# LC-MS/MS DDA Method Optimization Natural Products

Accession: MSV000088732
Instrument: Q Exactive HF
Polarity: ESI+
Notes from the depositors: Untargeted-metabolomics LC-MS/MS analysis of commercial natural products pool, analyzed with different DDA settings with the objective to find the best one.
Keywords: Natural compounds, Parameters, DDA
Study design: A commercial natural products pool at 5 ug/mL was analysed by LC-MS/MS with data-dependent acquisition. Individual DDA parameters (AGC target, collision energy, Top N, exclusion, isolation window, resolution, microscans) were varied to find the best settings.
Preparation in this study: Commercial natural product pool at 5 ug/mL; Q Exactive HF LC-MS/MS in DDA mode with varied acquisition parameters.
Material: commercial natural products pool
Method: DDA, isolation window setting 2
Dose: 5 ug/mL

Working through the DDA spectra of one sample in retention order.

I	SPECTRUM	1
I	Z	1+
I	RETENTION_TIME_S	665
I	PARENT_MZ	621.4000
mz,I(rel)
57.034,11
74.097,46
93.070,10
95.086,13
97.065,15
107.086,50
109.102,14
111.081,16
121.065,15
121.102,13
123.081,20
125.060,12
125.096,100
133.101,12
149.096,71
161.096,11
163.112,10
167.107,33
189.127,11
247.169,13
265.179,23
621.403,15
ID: Composition C35H57O9+; not identified further. Confidence 0.92.
Annotated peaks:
  m/z 57.034 C3H5O+
  m/z 93.070 C7H9+
  m/z 95.086 C7H11+
  m/z 97.065 C6H9O+
  m/z 107.086 C8H11+
  m/z 109.102 C8H13+
  m/z 111.081 C7H11O+
  m/z 121.065 C8H9O+
  m/z 121.102 C9H13+
  m/z 123.081 C8H11O+
  m/z 125.060 C7H9O2+
  m/z 125.096 C8H13O+
  m/z 133.101 C10H13+
  m/z 149.096 C10H13O+
  m/z 161.096 C11H13O+
  m/z 163.112 C11H15O+
  m/z 167.107 C10H15O2+
  m/z 189.127 C13H17O+
  m/z 247.169 C16H23O2+
  m/z 265.179 C16H25O3+
  m/z 621.403 C35H57O9+ precursor

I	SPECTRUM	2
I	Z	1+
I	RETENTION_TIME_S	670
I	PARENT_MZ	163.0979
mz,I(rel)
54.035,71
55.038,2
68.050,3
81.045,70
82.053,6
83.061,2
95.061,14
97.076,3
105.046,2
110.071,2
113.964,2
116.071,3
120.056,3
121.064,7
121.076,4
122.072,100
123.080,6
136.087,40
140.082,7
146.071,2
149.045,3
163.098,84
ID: Composition C8H11N4+; not identified further. Confidence 1.00.
Annotated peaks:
  m/z 54.035 C3H4N+
  m/z 81.045 C4H5N2+ (C4H6N2 lost)
  m/z 95.061 C5H7N2+ (C3H4N2 lost)
  m/z 122.072 C6H8N3+ (C2H3N lost)
  m/z 136.087 C7H10N3+ (HCN lost)
  m/z 163.098 C8H11N4+ precursor

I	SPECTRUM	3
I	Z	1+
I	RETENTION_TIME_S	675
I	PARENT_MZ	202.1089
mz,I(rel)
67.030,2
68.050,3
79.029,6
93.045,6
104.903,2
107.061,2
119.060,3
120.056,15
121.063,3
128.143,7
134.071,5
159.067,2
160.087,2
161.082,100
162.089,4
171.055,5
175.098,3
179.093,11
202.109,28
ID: Composition C10H12N5+; not identified further. Confidence 0.99.
Annotated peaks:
  m/z 79.029 C4H3N2+
  m/z 93.045 C5H5N2+
  m/z 120.056 C6H6N3+ (C4H6N2 lost)
  m/z 134.071 C7H8N3+ (C3H4N2 lost)
  m/z 161.082 C8H9N4+ (C2H3N lost)
  m/z 202.109 C10H12N5+ precursor

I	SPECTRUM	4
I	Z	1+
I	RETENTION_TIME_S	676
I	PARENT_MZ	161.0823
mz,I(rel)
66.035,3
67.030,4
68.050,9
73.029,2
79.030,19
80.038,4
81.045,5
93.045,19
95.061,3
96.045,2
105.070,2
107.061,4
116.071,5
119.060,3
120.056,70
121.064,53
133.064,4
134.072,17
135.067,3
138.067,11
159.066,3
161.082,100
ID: Composition C8H9N4+; not identified further. Confidence 1.00.
Annotated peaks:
  m/z 66.035 C4H4N+ (C4H5N3 lost)
  m/z 67.030 C3H3N2+ (C5H6N2 lost)
  m/z 68.050 C4H6N+ (C4H3N3 lost)
  m/z 79.030 C4H3N2+ (C4H6N2 lost)
  m/z 81.045 C4H5N2+ (C4H4N2 lost)
  m/z 93.045 C5H5N2+ (C3H4N2 lost)
  m/z 95.061 C5H7N2+ (C3H2N2 lost)
  m/z 107.061 C6H7N2+ (C2H2N2 lost)
  m/z 119.060 C7H7N2+ (CH2N2 lost)
  m/z 120.056 C6H6N3+ (C2H3N lost)
  m/z 121.064 C6H7N3+•
  m/z 134.072 C7H8N3+ (HCN lost)
  m/z 161.082 C8H9N4+ precursor

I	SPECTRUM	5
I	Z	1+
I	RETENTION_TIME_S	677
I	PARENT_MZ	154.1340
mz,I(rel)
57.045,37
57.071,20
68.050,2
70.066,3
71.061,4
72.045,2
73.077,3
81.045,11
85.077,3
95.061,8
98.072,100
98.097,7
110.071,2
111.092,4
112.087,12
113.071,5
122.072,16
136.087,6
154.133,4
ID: C8H16N3+; most likely C8H15N3 as [M+H]+. No structure assigned. Confidence 0.92.
Annotated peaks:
  m/z 57.045 C2H5N2+ (C6H11N lost)
  m/z 57.071 C4H9+ (C4H7N3 lost)
  m/z 81.045 C4H5N2+ (C4H11N lost)
  m/z 95.061 C5H7N2+ (C3H9N lost)
  m/z 98.072 C4H8N3+ (C4H8 lost)
  m/z 98.097 C6H12N+ (C2H4N2 lost)
  m/z 111.092 C6H11N2+ (C2H5N lost)
  m/z 112.087 C5H10N3+ (C3H6 lost)
  m/z 154.133 C8H16N3+ precursor

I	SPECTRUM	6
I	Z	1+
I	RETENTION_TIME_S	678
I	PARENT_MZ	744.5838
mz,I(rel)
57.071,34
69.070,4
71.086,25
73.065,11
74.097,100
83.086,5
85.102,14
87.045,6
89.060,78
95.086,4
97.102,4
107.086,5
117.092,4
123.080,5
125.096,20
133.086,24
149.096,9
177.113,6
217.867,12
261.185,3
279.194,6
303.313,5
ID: Composition C38H82NO12+; not identified further. Class: Organooxygen compounds. Confidence 0.92.
Annotated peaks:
  m/z 57.071 C4H9+
  m/z 69.070 C5H9+
  m/z 71.086 C5H11+
  m/z 73.065 C4H9O+
  m/z 83.086 C6H11+
  m/z 85.102 C6H13+
  m/z 87.045 C4H7O2+
  m/z 89.060 C4H9O2+
  m/z 95.086 C7H11+
  m/z 97.102 C7H13+
  m/z 107.086 C8H11+
  m/z 123.080 C8H11O+
  m/z 125.096 C8H13O+
  m/z 133.086 C6H13O3+
  m/z 149.096 C10H13O+
  m/z 177.113 C8H17O4+

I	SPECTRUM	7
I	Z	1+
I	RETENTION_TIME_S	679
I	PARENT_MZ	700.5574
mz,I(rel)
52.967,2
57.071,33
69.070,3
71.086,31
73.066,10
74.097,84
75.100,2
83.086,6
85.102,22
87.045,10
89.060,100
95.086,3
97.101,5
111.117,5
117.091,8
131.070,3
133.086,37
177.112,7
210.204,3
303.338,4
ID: Composition C36H78NO11+; not identified further. Class: Organooxygen compounds. Confidence 0.98.
Annotated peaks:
  m/z 57.071 C4H9+
  m/z 71.086 C5H11+
  m/z 73.066 C4H9O+
  m/z 83.086 C6H11+
  m/z 85.102 C6H13+
  m/z 87.045 C4H7O2+
  m/z 89.060 C4H9O2+
  m/z 97.101 C7H13+
  m/z 111.117 C8H15+
  m/z 117.091 C6H13O2+
  m/z 133.086 C6H13O3+
  m/z 177.112 C8H17O4+

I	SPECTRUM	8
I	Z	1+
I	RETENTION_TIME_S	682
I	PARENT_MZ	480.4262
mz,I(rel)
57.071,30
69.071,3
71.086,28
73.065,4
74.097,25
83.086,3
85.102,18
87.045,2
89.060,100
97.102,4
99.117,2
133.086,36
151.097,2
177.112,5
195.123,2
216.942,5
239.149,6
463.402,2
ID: Composition C26H58NO6+; not identified further. Class: Organooxygen compounds. Confidence 0.98.
Annotated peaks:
  m/z 57.071 C4H9+
  m/z 71.086 C5H11+
  m/z 85.102 C6H13+
  m/z 239.149 C10H23O6+

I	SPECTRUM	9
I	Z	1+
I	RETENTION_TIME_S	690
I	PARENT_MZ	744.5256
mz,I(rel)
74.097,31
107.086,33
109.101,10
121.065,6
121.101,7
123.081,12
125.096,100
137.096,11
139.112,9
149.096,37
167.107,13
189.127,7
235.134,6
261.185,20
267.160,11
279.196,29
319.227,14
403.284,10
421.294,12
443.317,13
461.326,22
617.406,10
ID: Composition C40H74NO11+; not identified further. Confidence 0.99.
Annotated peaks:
  m/z 107.086 C8H11+
  m/z 109.101 C8H13+
  m/z 121.065 C8H9O+
  m/z 121.101 C9H13+
  m/z 123.081 C8H11O+
  m/z 125.096 C8H13O+
  m/z 137.096 C9H13O+
  m/z 139.112 C9H15O+
  m/z 149.096 C10H13O+
  m/z 167.107 C10H15O2+
  m/z 189.127 C13H17O+
  m/z 235.134 C14H19O3+
  m/z 261.185 C17H25O2+
  m/z 267.160 C15H23O4+
  m/z 279.196 C17H27O3+
  m/z 319.227 C20H31O3+
  m/z 403.284 C25H39O4+
  m/z 421.294 C25H41O5+

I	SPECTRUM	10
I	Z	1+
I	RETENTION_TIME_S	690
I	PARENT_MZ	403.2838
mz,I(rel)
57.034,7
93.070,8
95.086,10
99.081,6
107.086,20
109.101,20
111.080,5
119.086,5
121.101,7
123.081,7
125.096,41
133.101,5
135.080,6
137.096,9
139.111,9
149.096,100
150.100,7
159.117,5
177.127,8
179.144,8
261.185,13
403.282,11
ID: Composition C25H39O4+; not identified further. Confidence 0.94.
Annotated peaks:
  m/z 57.034 C3H5O+
  m/z 93.070 C7H9+
  m/z 95.086 C7H11+
  m/z 99.081 C6H11O+
  m/z 107.086 C8H11+
  m/z 109.101 C8H13+
  m/z 111.080 C7H11O+
  m/z 119.086 C9H11+
  m/z 121.101 C9H13+
  m/z 123.081 C8H11O+
  m/z 125.096 C8H13O+
  m/z 133.101 C10H13+
  m/z 135.080 C9H11O+
  m/z 137.096 C9H13O+
  m/z 139.111 C9H15O+
  m/z 149.096 C10H13O+
  m/z 159.117 C12H15+
  m/z 177.127 C12H17O+
  m/z 179.144 C12H19O+
  m/z 261.185 C17H25O2+
  m/z 403.282 C25H39O4+ precursor

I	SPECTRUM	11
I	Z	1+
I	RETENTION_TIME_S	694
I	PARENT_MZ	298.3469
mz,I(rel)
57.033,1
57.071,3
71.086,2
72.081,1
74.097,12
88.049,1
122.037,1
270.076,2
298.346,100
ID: Composition C20H44N+; not identified further. Class: Organonitrogen compounds. Confidence 1.00.
Annotated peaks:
  m/z 57.071 C4H9+
  m/z 71.086 C5H11+
  m/z 72.081 C4H10N+
  m/z 74.097 C4H12N+
  m/z 298.346 C20H44N+ precursor

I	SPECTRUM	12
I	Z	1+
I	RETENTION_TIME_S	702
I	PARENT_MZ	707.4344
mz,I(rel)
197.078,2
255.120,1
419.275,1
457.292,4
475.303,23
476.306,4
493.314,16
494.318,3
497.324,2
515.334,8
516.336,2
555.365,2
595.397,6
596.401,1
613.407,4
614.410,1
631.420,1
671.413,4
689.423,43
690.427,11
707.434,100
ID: C37H64NaO11+; most likely C37H64O11 as [M+Na]+. No structure assigned. Class: Fatty Acyls. Confidence 0.98.
Annotated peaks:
  m/z 457.292 C26H42NaO5+
  m/z 475.303 C26H44NaO6+
  m/z 493.314 C26H46NaO7+
  m/z 497.324 C29H46NaO5+
  m/z 515.334 C29H48NaO6+
  m/z 555.365 C32H52NaO6+
  m/z 613.407 C35H58NaO7+ (C2H6O4 lost)
  m/z 689.423 C37H62NaO10+ (H2O lost)
  m/z 707.434 C37H64NaO11+ precursor
Candidates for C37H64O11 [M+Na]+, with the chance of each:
  CCC1(C2CCC(CC)(C3OC(C4OC(O)(CO)C(C)CC4C)CC3C)O2)CCC2(CC(O)C(C)C(C(C)C(OC)C(C)C(=O)O)O2)O1: 0.13
  CCC(C(=O)O)C(OC)C(C)C1OC2(CCC(C)(C3CCC(CC)(C4OC(C5OC(O)(CO)C(C)CC5C)CC4C)O3)O2)CC(O)C1C: 0.08
  CCC1(C2OC(C3OC(O)(CO)C(C)CC3C)CC2C)CCC(C2(C)CCC3(CC(OC)C(C)C(C(C)C(OC)C(C)C(=O)O)O3)O2)O1: 0.04
  not listed: 0.75

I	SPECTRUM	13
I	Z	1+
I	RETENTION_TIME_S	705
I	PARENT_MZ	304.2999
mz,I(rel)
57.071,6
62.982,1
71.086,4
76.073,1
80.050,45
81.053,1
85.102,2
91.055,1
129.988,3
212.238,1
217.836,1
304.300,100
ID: Cetylpyridinium, CCCCCCCCCCCCCCCC[n+]1ccccc1 or a close isomer (C21H38N, [M]+). Class: Pyridines and derivatives. Confidence 0.92.
Annotated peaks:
  m/z 57.071 C4H9+
  m/z 71.086 C5H11+
  m/z 80.050 C5H6N+
  m/z 304.300 C21H38N+ precursor
Candidates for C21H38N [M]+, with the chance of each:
  Cetylpyridinium, CCCCCCCCCCCCCCCC[n+]1ccccc1: 0.92
  not listed: 0.08

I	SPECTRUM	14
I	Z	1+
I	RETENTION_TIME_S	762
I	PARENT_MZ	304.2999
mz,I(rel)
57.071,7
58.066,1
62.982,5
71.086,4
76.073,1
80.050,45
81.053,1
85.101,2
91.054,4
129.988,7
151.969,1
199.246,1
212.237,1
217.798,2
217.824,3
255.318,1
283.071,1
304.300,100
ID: Cetylpyridinium, CCCCCCCCCCCCCCCC[n+]1ccccc1 or a close isomer (C21H38N, [M]+). Class: Pyridines and derivatives. Confidence 0.92.
Annotated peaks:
  m/z 57.071 C4H9+
  m/z 71.086 C5H11+
  m/z 80.050 C5H6N+
  m/z 85.101 C6H13+
  m/z 91.054 C7H7+
  m/z 304.300 C21H38N+ precursor
Candidates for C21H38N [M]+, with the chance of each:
  Cetylpyridinium, CCCCCCCCCCCCCCCC[n+]1ccccc1: 0.92
  not listed: 0.08

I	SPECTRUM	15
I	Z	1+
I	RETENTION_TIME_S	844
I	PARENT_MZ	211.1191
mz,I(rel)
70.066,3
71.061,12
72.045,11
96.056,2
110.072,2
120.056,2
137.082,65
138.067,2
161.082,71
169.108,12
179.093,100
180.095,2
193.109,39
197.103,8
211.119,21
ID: C9H15N4O2+; most likely C9H14N4O2 as [M+H]+. No structure assigned. Confidence 0.91.
Annotated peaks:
  m/z 71.061 C3H7N2+
  m/z 72.045 C3H6NO+
  m/z 137.082 C6H9N4+ (C3H6O2 lost)
  m/z 161.082 C8H9N4+ (CH6O2 lost)
  m/z 169.108 C7H13N4O+ (C2H2O lost)
  m/z 179.093 C8H11N4O+ (CH4O lost)
  m/z 193.109 C9H13N4O+ (H2O lost)
  m/z 197.103 C8H13N4O2+ (CH2 lost)
  m/z 211.119 C9H15N4O2+ precursor

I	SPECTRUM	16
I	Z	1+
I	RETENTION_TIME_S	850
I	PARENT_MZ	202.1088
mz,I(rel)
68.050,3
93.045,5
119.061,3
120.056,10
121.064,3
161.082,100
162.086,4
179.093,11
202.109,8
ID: Composition C10H12N5+; not identified further. Confidence 1.00.
Annotated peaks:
  m/z 93.045 C5H5N2+
  m/z 120.056 C6H6N3+ (C4H6N2 lost)
  m/z 161.082 C8H9N4+ (C2H3N lost)
  m/z 202.109 C10H12N5+ precursor

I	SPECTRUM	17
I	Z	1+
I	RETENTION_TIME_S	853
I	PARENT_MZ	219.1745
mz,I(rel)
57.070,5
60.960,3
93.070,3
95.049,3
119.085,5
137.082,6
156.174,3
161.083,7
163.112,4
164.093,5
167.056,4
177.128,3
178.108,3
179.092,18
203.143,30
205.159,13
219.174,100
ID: Composition C15H23O+; not identified further. Confidence 0.93.
Annotated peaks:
  m/z 57.070 C4H9+
  m/z 93.070 C7H9+
  m/z 95.049 C6H7O+
  m/z 119.085 C9H11+
  m/z 163.112 C11H15O+ (C4H8 lost)
  m/z 177.128 C12H17O+ (C3H6 lost)
  m/z 203.143 C14H19O+ (CH4 lost)
  m/z 205.159 C14H21O+ (CH2 lost)
  m/z 219.174 C15H23O+ precursor

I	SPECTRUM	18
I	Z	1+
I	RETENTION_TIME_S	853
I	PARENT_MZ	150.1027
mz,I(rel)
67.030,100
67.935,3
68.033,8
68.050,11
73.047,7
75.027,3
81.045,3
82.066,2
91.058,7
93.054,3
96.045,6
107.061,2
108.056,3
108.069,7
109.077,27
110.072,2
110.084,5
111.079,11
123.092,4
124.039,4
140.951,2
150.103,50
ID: Composition C8H12N3+; not identified further. Confidence 0.99.
Annotated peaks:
  m/z 67.030 C3H3N2+ (C5H9N lost)
  m/z 68.050 C4H6N+ (C4H6N2 lost)
  m/z 109.077 C6H9N2+ (C2H3N lost)
  m/z 123.092 C7H11N2+ (HCN lost)
  m/z 150.103 C8H12N3+ precursor

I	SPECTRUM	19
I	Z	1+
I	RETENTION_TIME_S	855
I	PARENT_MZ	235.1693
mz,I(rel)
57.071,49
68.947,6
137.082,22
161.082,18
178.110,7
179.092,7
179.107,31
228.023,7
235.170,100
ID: C15H23O2+; most likely C15H22O2 as [M+H]+. No structure assigned. Confidence 0.97.
Annotated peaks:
  m/z 57.071 C4H9+
  m/z 179.107 C11H15O2+ (C4H8 lost)
  m/z 235.170 C15H23O2+ precursor
Candidates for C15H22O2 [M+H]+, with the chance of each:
  3,5-Ditert-butyl-4-hydroxybenzaldehyde, CC(C)(C)c1cc(C=O)cc(C(C)(C)C)c1O: 0.47
  3,5-Di-tert-butylsalicylaldehyde, CC(C)(C)c1cc(C=O)c(O)c(C(C)(C)C)c1: 0.05
  not listed: 0.48

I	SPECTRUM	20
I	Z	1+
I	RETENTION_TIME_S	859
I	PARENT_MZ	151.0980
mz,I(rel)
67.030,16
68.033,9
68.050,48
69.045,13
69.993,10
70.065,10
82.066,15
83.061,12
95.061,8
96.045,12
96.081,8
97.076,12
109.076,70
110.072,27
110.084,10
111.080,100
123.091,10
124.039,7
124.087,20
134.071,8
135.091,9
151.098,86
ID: Composition C7H11N4+; not identified further. Confidence 0.93.
Annotated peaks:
  m/z 67.030 C3H3N2+ (C4H8N2 lost)
  m/z 68.050 C4H6N+ (C3H5N3 lost)
  m/z 69.045 C3H5N2+ (C4H6N2 lost)
  m/z 70.065 C4H8N+ (C3H3N3 lost)
  m/z 82.066 C5H8N+ (C2H3N3 lost)
  m/z 83.061 C4H7N2+ (C3H4N2 lost)
  m/z 95.061 C5H7N2+ (C2H4N2 lost)
  m/z 96.081 C6H10N+ (CHN3 lost)
  m/z 97.076 C5H9N2+ (C2H2N2 lost)
  m/z 109.076 C6H9N2+ (CH2N2 lost)
  m/z 110.072 C5H8N3+ (C2H3N lost)
  m/z 124.087 C6H10N3+ (HCN lost)
  m/z 134.071 C7H8N3+ (NH3 lost)
  m/z 151.098 C7H11N4+ precursor

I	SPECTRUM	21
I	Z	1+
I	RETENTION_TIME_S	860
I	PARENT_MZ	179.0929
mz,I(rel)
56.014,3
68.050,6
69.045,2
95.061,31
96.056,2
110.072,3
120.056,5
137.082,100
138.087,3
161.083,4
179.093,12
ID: Composition C8H11N4O+; not identified further. Confidence 1.00.
Annotated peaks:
  m/z 68.050 C4H6N+
  m/z 95.061 C5H7N2+ (C3H4N2O lost)
  m/z 120.056 C6H6N3+ (C2H5NO lost)
  m/z 137.082 C6H9N4+ (C2H2O lost)
  m/z 179.093 C8H11N4O+ precursor

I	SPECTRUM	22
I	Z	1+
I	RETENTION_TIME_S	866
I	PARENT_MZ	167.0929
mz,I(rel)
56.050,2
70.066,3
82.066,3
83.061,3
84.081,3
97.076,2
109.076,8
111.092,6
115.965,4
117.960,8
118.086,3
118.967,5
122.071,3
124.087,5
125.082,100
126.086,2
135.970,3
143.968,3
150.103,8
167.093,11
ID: C7H11N4O+; most likely C7H10N4O as [M+H]+. No structure assigned. Class: Organonitrogen compounds. Confidence 0.92.
Annotated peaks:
  m/z 109.076 C6H9N2+ (CH2N2O lost)
  m/z 111.092 C6H11N2+ (CN2O lost)
  m/z 124.087 C6H10N3+ (HNCO lost)
  m/z 125.082 C5H9N4+ (C2H2O lost)
  m/z 167.093 C7H11N4O+ precursor
Candidates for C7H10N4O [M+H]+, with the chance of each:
  CC(=O)Nc1nc(C)nc(C)n1 (in silico): 0.06
  CC(=O)Nc1nnc(C)c(C)n1 (in silico): 0.05
  N-[6-(methylamino)pyrimidin-4-yl]acetamide, CNc1cc(NC(C)=O)ncn1: 0.04
  not listed: 0.85

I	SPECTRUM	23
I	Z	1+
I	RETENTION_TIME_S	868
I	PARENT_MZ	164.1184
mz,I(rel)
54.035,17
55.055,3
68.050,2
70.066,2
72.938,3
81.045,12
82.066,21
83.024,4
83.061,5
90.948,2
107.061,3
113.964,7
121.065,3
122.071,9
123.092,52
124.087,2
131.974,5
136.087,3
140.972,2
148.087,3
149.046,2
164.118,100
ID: Composition C9H14N3+; not identified further. Confidence 0.98.
Annotated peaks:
  m/z 54.035 C3H4N+
  m/z 55.055 C4H7+
  m/z 81.045 C4H5N2+ (C5H9N lost)
  m/z 82.066 C5H8N+ (C4H6N2 lost)
  m/z 83.061 C4H7N2+ (C5H7N lost)
  m/z 107.061 C6H7N2+ (C3H7N lost)
  m/z 122.071 C6H8N3+ (C3H6 lost)
  m/z 123.092 C7H11N2+ (C2H3N lost)
  m/z 136.087 C7H10N3+ (C2H4 lost)
  m/z 148.087 C8H10N3+ (CH4 lost)
  m/z 164.118 C9H14N3+ precursor

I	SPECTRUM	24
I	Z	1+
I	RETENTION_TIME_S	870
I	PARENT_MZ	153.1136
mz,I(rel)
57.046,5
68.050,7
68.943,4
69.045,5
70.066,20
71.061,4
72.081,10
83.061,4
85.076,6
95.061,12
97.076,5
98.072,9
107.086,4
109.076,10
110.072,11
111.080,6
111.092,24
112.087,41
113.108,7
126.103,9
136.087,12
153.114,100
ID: Composition C7H13N4+; not identified further. Confidence 0.99.
Annotated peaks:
  m/z 57.046 C2H5N2+ (C5H8N2 lost)
  m/z 68.050 C4H6N+ (C3H7N3 lost)
  m/z 69.045 C3H5N2+ (C4H8N2 lost)
  m/z 70.066 C4H8N+ (C3H5N3 lost)
  m/z 71.061 C3H7N2+ (C4H6N2 lost)
  m/z 72.081 C4H10N+ (C3H3N3 lost)
  m/z 83.061 C4H7N2+ (C3H6N2 lost)
  m/z 85.076 C4H9N2+ (C3H4N2 lost)
  m/z 95.061 C5H7N2+ (C2H6N2 lost)
  m/z 97.076 C5H9N2+ (C2H4N2 lost)
  m/z 98.072 C4H8N3+ (C3H5N lost)
  m/z 109.076 C6H9N2+ (CH4N2 lost)
  m/z 110.072 C5H8N3+ (C2H5N lost)
  m/z 111.092 C6H11N2+ (CH2N2 lost)
  m/z 112.087 C5H10N3+ (C2H3N lost)
  m/z 113.108 C6H13N2+ (CN2 lost)
  m/z 126.103 C6H12N3+ (HCN lost)
  m/z 136.087 C7H10N3+ (NH3 lost)
  m/z 153.114 C7H13N4+ precursor

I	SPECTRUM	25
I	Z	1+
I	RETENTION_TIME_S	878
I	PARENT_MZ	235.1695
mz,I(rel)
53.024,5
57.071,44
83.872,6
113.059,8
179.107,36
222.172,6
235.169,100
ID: C15H23O2+; most likely C15H22O2 as [M+H]+. No structure assigned. Confidence 0.97.
Annotated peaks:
  m/z 57.071 C4H9+
  m/z 113.059 C6H9O2+
  m/z 179.107 C11H15O2+ (C4H8 lost)
  m/z 235.169 C15H23O2+ precursor
Candidates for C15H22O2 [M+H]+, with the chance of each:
  3,5-Ditert-butyl-4-hydroxybenzaldehyde, CC(C)(C)c1cc(C=O)cc(C(C)(C)C)c1O: 0.47
  3,5-Di-tert-butylsalicylaldehyde, CC(C)(C)c1cc(C=O)c(O)c(C(C)(C)C)c1: 0.03
  not listed: 0.50
